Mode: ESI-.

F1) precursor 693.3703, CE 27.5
59.0138 166 C2H3O2-
71.0138 100 C3H3O2-
89.0244 124 C3H5O3-
101.0244 93 C4H5O3-
195.1390 126 C12H19O2-
277.2170 115 C18H29O2-
295.2277 999 C18H31O3-
296.2313 97
397.1351 191 C15H25O12-
415.1454 210 C15H27O13-
ID: Tentative composition C33H57O15-.

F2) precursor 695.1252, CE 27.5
107.0138 144
123.0089 70
125.0244 912 C6H5O3-
145.0295 106 C9H5O2-
151.0036 148
169.0142 999 C7H5O5-
229.0504 418 C13H9O4-
313.0560 227 C13H13O9-
465.0673 183 C20H17O13-
695.1252 910 C33H27O17- (precursor)
ID: Likely formula C33H28O17 ([M-H]-, ion C33H27O17-).
Ranked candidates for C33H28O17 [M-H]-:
- O=C(OCC1OC(Oc2cc(O)c(C(=O)c3ccccc3)c(O)c2)C(OC(=O)c2cc(O)c(O)c(O)c2)C(O)C1O)c1cc(O)c(O)c(O)c1 (in silico) 5%
- O=C(OCC1OC(Oc2cc(O)c(C(=O)c3ccccc3)c(O)c2)C(O)C(OC(=O)c2cc(O)c(O)c(O)c2)C1O)c1cc(O)c(O)c(O)c1 (in silico) 5%
- O=C(OCC1OC(Oc2cc(O)c(C(=O)c3ccccc3)c(O)c2)C(O)C(O)C1OC(=O)c1cc(O)c(O)c(O)c1)c1cc(O)c(O)c(O)c1 (in silico) 4%
- O=C(OCC1OC(Oc2cc(O)cc(O)c2C(=O)c2ccccc2)C(OC(=O)c2cc(O)c(O)c(O)c2)C(O)C1O)c1cc(O)c(O)c(O)c1 (in silico) 3%
- not listed 83%

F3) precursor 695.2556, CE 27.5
59.0138 105 C2H3O2-
107.0139 209
123.0088 161
125.0244 872 C6H5O3-
151.0036 177
169.0142 999 C7H5O5-
229.0505 282 C13H9O4-
313.0565 129 C13H13O9-
543.2450 257 C26H39O12-
695.2545 981 C33H43O16- (precursor)
ID: Likely formula C33H44O16 ([M-H]-, ion C33H43O16-).

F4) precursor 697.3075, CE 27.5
93.0346 201 C6H5O-
111.0452 187 C6H7O2-
125.0244 851 C6H5O3-
155.0350 219 C7H7O4-
169.0142 999 C7H5O5-
173.0454 358 C7H9O5-
325.0565 237 C14H13O9-
371.2436 601 C20H35O6-
527.2856 217 C27H43O10-
697.3084 996 C34H49O15- (precursor)
ID: Tentative composition C34H49O15-.

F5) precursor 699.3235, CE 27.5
93.0346 127 C6H5O-
111.0452 119 C6H7O2-
125.0245 782 C6H5O3-
155.0350 134 C7H7O4-
169.0142 999 C7H5O5-
173.0455 165 C7H9O5-
257.1757 125 C14H25O4-
373.2593 299 C20H37O6-
525.1390 147
699.3225 725 C34H51O15- (precursor)
ID: Tentative composition C34H51O15-.

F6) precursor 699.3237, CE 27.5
93.0346 148 C6H5O-
111.0453 152 C6H7O2-
125.0245 775 C6H5O3-
155.0351 200 C7H7O4-
169.0143 933 C7H5O5-
173.0455 231 C7H9O5-
325.0563 163 C14H13O9-
373.2592 605 C20H37O6-
529.3011 167 C27H45O10-
699.3224 999 C34H51O15- (precursor)
ID: Likely formula C34H52O15 ([M-H]-, ion C34H51O15-).

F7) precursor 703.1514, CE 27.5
107.0139 98
123.0088 143
125.0245 581 C6H5O3-
167.0350 307 C8H7O4-
168.0062 112 C7H4O5-•
169.0143 563 C7H5O5-
399.1286 152
481.3523 120
551.1407 124 C25H27O14-
703.1502 999 C32H31O18- (precursor)
ID: The ion is C32H31O18-.

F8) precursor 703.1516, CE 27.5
107.0139 114
123.0089 167
125.0245 603 C6H5O3-
139.0038 81
151.0037 77
168.0065 121 C7H4O5-•
169.0143 660 C7H5O5-
399.1295 148
551.1398 129
703.1500 999 C32H31O18- (precursor)
ID: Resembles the [M-H]- spectrum of 1,2,6-Trigalloylglucose (O=C(OCC1OC(OC(=O)c2cc(O)c(O)c(O)c2)C(OC(=O)c2cc(O)c(O)c(O)c2)C(O)C1O)c1cc(O)c(O)c(O)c1, m/z 635.0890); the precursor differs by +C5H8. That gives C32H32O18 ([M-H]-). The scaffold is a hypothesis.

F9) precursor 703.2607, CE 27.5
61.9883 488
107.0139 125
123.0087 137
125.0245 538 C6H5O3-
139.0039 83
151.0038 89
168.0064 103 C7H4O5-•
169.0142 571 C7H5O5-
551.2491 223 C28H39O11-
703.2597 999 C35H43O15- (precursor)
ID: The ion is C35H43O15-. Class: Prenol lipids.

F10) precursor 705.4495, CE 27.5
61.9883 49
78.9591 114
110.9852 67 CH4O4P-
167.0113 22 C4H8O5P-
277.2171 999 C18H29O2-
278.2204 91
445.2368 48
705.4540 53 C40H66O8P- (precursor)
ID: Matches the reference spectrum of *OCC(COP(=O)(O)OC)O* with * = 2 chains, 36:6 in total: C40H67O8P, ion [M-H]-. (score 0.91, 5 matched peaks).

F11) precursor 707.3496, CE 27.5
59.0138 233 C2H3O2-
71.0138 148 C3H3O2-
89.0244 158 C3H5O3-
101.0245 117 C4H5O3-
197.1182 464 C11H17O3-
291.1965 167 C18H27O3-
309.2071 999 C18H29O4-
310.2106 102
397.1350 165 C15H25O12-
415.1456 332 C15H27O13-
ID: Tentative composition C33H55O16-.

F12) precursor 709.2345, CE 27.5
107.0138 104
123.0089 113
125.0245 503 C6H5O3-
151.0036 65
168.0064 65 C7H4O5-•
169.0142 586 C7H5O5-
211.0249 63 C9H7O6-
271.0455 55 C11H11O8-
557.2230 204 C26H37O13-
709.2344 999 C33H41O17- (precursor)
ID: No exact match. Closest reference: a known compound, CCCCC(OC1OC(COC(=O)c2cc(O)c(O)c(O)c2)C(OC(=O)c2cc(O)c(O)c(O)c2)C(O)C1O)C(C)CC(=O)O ([M-H]- 639.1931), shifted by +70.0419 (+C4H6O). Likely C33H42O17, observed as [M-H]-. The scaffold is a hypothesis.

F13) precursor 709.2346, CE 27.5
107.0139 104
123.0089 108
125.0245 434 C6H5O3-
139.0036 47
151.0038 60
168.0063 68 C7H4O5-•
169.0143 507 C7H5O5-
211.0249 60 C9H7O6-
557.2236 206 C26H37O13-
709.2344 999 C33H41O17- (precursor)
ID: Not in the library, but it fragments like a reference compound (CCCCC(OC1OC(COC(=O)c2cc(O)c(O)c(O)c2)C(OC(=O)c2cc(O)c(O)c(O)c2)C(O)C1O)C(C)CC(=O)O) offset by +70.0419 = +C4H6O. Likely C33H42O17, observed as [M-H]-. Treat the relationship as a lead only.

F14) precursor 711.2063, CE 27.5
59.0138 93 C2H3O2-
107.0139 85
123.0088 98
125.0244 467 C6H5O3-
169.0142 612 C7H5O5-
211.0246 110 C9H7O6-
271.0462 133 C11H11O8-
523.2181 143 C26H35O11-
675.2289 999 C33H39O15- loss of HCl
676.2322 212
ID: The ion is C33H40ClO15-.

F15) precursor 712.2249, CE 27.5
61.9883 201
124.0167 54
125.0245 485 C6H5O3-
161.0245 50 C9H5O3-
169.0143 999 C7H5O5-
170.0178 42
317.1757 90 C19H25O4-
479.2084 44 C28H31O7-
497.2184 78 C28H33O8-
649.2289 55
ID: The ion is C35H38NO15-.

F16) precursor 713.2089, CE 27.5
57.0346 24
125.0245 518 C6H5O3-
161.0246 36
169.0143 999 C7H5O5-
170.0176 40
305.0666 39
457.0775 102 C22H17O11-
ID: Tentative composition C35H37O16-.

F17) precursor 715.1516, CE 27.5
107.0139 89
123.0090 81
125.0245 554 C6H5O3-
151.0038 114
169.0143 583 C7H5O5-
227.0349 171 C13H7O4-
255.0298 316
284.0326 446 C15H8O6-•
285.0403 354 C15H9O6-
715.1510 999 C33H31O18- (precursor)
ID: Tentative composition C33H31O18-.

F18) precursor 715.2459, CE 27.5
57.0345 217 C3H5O-
59.0138 253 C2H3O2-
109.0659 153 C7H9O-
135.0817 217 C9H11O-
177.0920 270 C11H13O2-
193.1233 999 C12H17O2-
211.1338 430 C12H19O3-
235.1340 257 C14H19O3-
253.1445 161 C14H21O4-
417.1405 295 C18H25O11-
ID: The ion is C32H43O18-.

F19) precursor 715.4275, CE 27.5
59.0138 70 C2H3O2-
61.9883 63
71.0138 88 C3H3O2-
75.0088 90 C2H3O3-
85.0294 122 C4H5O2-
99.0088 68 C4H3O3-
113.0245 87 C5H5O3-
183.1391 356 C11H19O2-
255.2329 633 C16H31O2-
715.4281 999 C37H63O13- (precursor)
ID: The ion is C37H63O13-.

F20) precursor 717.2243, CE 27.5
57.0344 257 C3H5O-
59.0138 263 C2H3O2-
135.0817 215 C9H11O-
137.0971 153 C9H13O-
177.0919 252 C11H13O2-
193.1232 999 C12H17O2-
211.1340 426 C12H19O3-
235.1343 254 C14H19O3-
253.1446 191 C14H21O4-
375.0930 215 C15H19O11-
ID: Tentative composition C31H41O19-.

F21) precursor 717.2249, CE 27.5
59.0138 317 C2H3O2-
61.9883 78
71.0139 277 C3H3O2-
75.0087 329 C2H3O3-
85.0295 295 C4H5O2-
99.0088 116 C4H3O3-
113.0245 273 C5H5O3-
221.0817 171 C12H13O4-
673.2346 999 C30H41O17- loss of CO2
674.2379 189
ID: The ion is C31H41O19-.

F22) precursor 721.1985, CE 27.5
107.0139 147
123.0087 149
125.0245 626 C6H5O3-
139.0035 92
151.0036 103
166.0631 104 C9H10O3-•
168.0064 110 C7H4O5-•
169.0142 741 C7H5O5-
569.1912 164
721.1974 999 C33H37O18- (precursor)
ID: Likely formula C33H38O18 ([M-H]-, ion C33H37O18-).

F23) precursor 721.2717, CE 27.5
61.9883 540
107.0139 121
123.0089 153
125.0245 610 C6H5O3-
151.0038 91
169.0142 570 C7H5O5-
371.2435 181 C20H35O6-
569.2596 191 C28H41O12-
689.3378 111
721.2698 999 C35H45O16- (precursor)
ID: The ion is C35H45O16-.

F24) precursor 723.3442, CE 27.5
59.0138 999 C2H3O2-
61.9883 663
71.0138 719 C3H3O2-
89.0245 512 C3H5O3-
101.0245 487 C4H5O3-
125.0247 476 C6H5O3-
209.1180 465 C12H17O3-
245.1908 361 C17H25O-
289.1807 952 C18H25O3-
307.1921 607 C18H27O4-
ID: Tentative composition C33H55O17-.

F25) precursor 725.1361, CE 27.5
107.0139 92
123.0089 166
125.0245 580 C6H5O3-
139.0037 74
140.0119 66 C6H4O4-•
168.0067 98 C7H4O5-•
169.0143 567 C7H5O5-
421.1140 134 C20H21O10-
573.1251 95 C27H25O14-
725.1348 999 C34H29O18- (precursor)
ID: Likely formula C34H30O18 ([M-H]-, ion C34H29O18-).

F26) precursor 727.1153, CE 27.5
107.0139 103
123.0088 168
125.0244 890 C6H5O3-
139.0038 73
168.0068 77
169.0142 999 C7H5O5-
313.0567 127 C13H13O9-
575.1045 169 C26H23O15-
617.0792 228 C27H21O17-
727.1155 739 C33H27O19- (precursor)
ID: Likely formula C33H28O19 ([M-H]-, ion C33H27O19-).
Ranked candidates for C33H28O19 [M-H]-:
- hyemaloside A, O=C(OCC1OC(Oc2ccc(O)cc2)C(OC(=O)c2cc(O)c(O)c(O)c2)C(OC(=O)c2cc(O)c(O)c(O)c2)C1O)c1cc(O)c(O)c(O)c1 26%
- 2,4,6-tri-O-galloylarbutin, O=C(OCC1OC(Oc2ccc(O)cc2)C(OC(=O)c2cc(O)c(O)c(O)c2)C(O)C1OC(=O)c1cc(O)c(O)c(O)c1)c1cc(O)c(O)c(O)c1 4%
- not listed 70%

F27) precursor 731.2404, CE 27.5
57.0345 237 C3H5O-
59.0138 245 C2H3O2-
109.0660 166 C7H9O-
135.0815 205 C9H11O-
177.0921 297 C11H13O2-
193.1233 999 C12H17O2-
211.1340 420 C12H19O3-
235.1341 211 C14H19O3-
253.1443 187 C14H21O4-
389.1093 185 C16H21O11-
ID: Tentative composition C32H43O19-.

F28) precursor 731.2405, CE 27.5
57.0345 226 C3H5O-
59.0138 235 C2H3O2-
109.0659 163 C7H9O-
135.0818 203 C9H11O-
177.0921 259 C11H13O2-
193.1233 999 C12H17O2-
211.1339 415 C12H19O3-
235.1338 214 C14H19O3-
253.1444 197 C14H21O4-
389.1090 203 C16H21O11-
ID: Tentative composition C32H43O19-.

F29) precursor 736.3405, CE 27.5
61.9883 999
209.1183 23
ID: Level 4: C33H54NO17-.

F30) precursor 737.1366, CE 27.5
61.9883 109
107.0139 180
119.0503 128 C8H7O-
125.0245 948 C6H5O3-
151.0038 272
169.0143 999 C7H5O5-
271.0617 167 C15H11O5-
313.0563 223 C13H13O9-
591.0996 110 C26H23O16-
737.1362 834 C35H29O18- (precursor)
ID: The ion is C35H29O18-.

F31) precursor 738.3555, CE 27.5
61.9883 999
209.1182 126 C12H17O3-
211.1338 32
253.0928 25
293.2122 115 C18H29O3-
ID: Precursor ion composition C33H56NO17-; no structure assigned.

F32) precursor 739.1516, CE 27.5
81.0346 68 C5H5O-
107.0138 104
123.0453 122 C7H7O2-
125.0245 999 C6H5O3-
167.0348 337 C8H7O4-
169.0142 950 C7H5O5-
273.0764 125 C15H13O5-
313.0565 243 C13H13O9-
465.0667 150 C20H17O13-
739.1505 958 C35H31O18- (precursor)
ID: Likely formula C35H32O18 ([M-H]-, ion C35H31O18-).

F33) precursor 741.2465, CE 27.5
59.0138 367 C2H3O2-
71.0138 248 C3H3O2-
75.0088 176 C2H3O3-
85.0294 197 C4H5O2-
99.0089 115 C4H3O3-
113.0246 226 C5H5O3-
125.0245 97 C6H5O3-
249.0616 166 C9H13O8-
267.0724 117 C9H15O9-
741.2465 999 C30H45O21- (precursor)
ID: Tentative composition C30H45O21-.

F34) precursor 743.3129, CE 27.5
57.0345 207 C3H5O-
59.0137 245 C2H3O2-
109.0660 152 C7H9O-
135.0816 208 C9H11O-
137.0972 140 C9H13O-
177.0921 228 C11H13O2-
193.1233 999 C12H17O2-
211.1337 449 C12H19O3-
235.1339 252 C14H19O3-
253.1444 209 C14H21O4-
ID: C35H51O17- fits the precursor and fragments; [M-H]- of C35H52O17. Structure not assigned.

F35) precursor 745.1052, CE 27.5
125.0245 999 C6H5O3-
137.0244 152 C7H5O3-
145.0295 150 C9H5O2-
169.0142 797 C7H5O5-
271.0611 221 C15H11O5-
289.0717 408 C15H13O6-
423.0719 135 C22H15O9-
441.0826 716 C22H17O10-
593.0933 699 C29H21O14-
594.0964 143
ID: Likely formula C36H26O18 ([M-H]-, ion C36H25O18-).

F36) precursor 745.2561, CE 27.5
57.0345 236 C3H5O-
59.0138 253 C2H3O2-
125.0244 231 C6H5O3-
135.0815 197 C9H11O-
177.0921 271 C11H13O2-
193.1233 999 C12H17O2-
211.1339 454 C12H19O3-
235.1339 244 C14H19O3-
253.1445 171 C14H21O4-
403.1246 196 C17H23O11-
ID: Tentative composition C33H45O19-.

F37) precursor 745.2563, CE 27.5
57.0345 289 C3H5O-
59.0138 245 C2H3O2-
125.0244 277 C6H5O3-
177.0921 276 C11H13O2-
193.1233 999 C12H17O2-
211.1339 440 C12H19O3-
235.1339 271 C14H19O3-
253.1445 181 C14H21O4-
403.1244 208 C17H23O11-
407.0768 179 C22H15O8-
ID: Tentative composition C33H45O19-.

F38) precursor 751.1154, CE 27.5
107.0140 82
123.0089 192
125.0245 729 C6H5O3-
151.0037 137
166.9986 105
169.0143 999 C7H5O5-
301.0355 187 C15H9O7-
449.0724 696 C20H17O12-
450.0757 88
751.1149 105 C35H27O19- (precursor)
ID: Likely formula C35H28O19 ([M-H]-, ion C35H27O19-).

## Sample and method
Organism listed for the study: Calliandra haematocephala
MS platform: Q Exactive
Study: Reference metabolome of Calliandra haematocephala, several tissues, redundant spectra removed
